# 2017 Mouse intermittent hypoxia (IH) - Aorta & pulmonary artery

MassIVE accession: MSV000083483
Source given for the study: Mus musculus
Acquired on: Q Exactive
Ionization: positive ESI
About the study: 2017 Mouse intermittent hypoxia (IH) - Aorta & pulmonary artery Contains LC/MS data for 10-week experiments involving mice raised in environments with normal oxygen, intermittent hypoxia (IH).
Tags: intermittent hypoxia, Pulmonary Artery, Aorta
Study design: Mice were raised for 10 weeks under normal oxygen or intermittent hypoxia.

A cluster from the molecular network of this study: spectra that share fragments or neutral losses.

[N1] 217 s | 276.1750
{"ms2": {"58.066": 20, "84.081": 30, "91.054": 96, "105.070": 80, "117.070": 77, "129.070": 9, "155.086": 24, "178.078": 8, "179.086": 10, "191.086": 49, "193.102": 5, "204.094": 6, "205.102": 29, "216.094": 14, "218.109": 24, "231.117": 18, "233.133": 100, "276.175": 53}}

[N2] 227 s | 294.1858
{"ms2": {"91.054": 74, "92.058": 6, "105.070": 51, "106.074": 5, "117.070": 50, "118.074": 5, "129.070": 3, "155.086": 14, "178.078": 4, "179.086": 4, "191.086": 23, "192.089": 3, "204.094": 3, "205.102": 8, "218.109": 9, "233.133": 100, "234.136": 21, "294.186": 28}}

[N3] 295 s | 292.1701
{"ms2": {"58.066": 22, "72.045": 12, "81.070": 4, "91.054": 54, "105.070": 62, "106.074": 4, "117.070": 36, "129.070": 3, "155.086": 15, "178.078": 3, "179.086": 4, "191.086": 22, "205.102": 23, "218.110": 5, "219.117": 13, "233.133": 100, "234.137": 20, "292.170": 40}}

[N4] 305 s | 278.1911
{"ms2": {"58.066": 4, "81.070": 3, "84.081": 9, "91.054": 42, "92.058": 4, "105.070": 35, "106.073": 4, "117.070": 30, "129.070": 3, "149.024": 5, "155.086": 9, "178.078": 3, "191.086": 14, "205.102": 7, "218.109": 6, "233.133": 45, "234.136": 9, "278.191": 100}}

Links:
N2 = N4 +O (15.995)
N4 = N1 +H2 (2.016)
N2 = N3 +H2 (2.016)

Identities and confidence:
N4: [M+H]+, C20H23N, CN(C)CCC=C1c2ccccc2CCc2ccccc21, Amitriptyline [level 2]
N2: The ion is C20H24NO+. Likely class: Dibenzocycloheptenes.
N1: Fragment formulas: 233.133 C18H17+, 117.070 C9H9+, 105.070 C8H9+, 91.054 C7H7+. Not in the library, but it fragments like Nortriptyline (CNCCC=C1c2ccccc2CCc2ccccc21) offset by +12.0000 = +C. That gives C20H21N ([M+H]+). The scaffold is a hypothesis.
N3: Likely formula C20H21NO ([M+H]+, ion C20H22NO+). Likely class: Dibenzocycloheptenes.
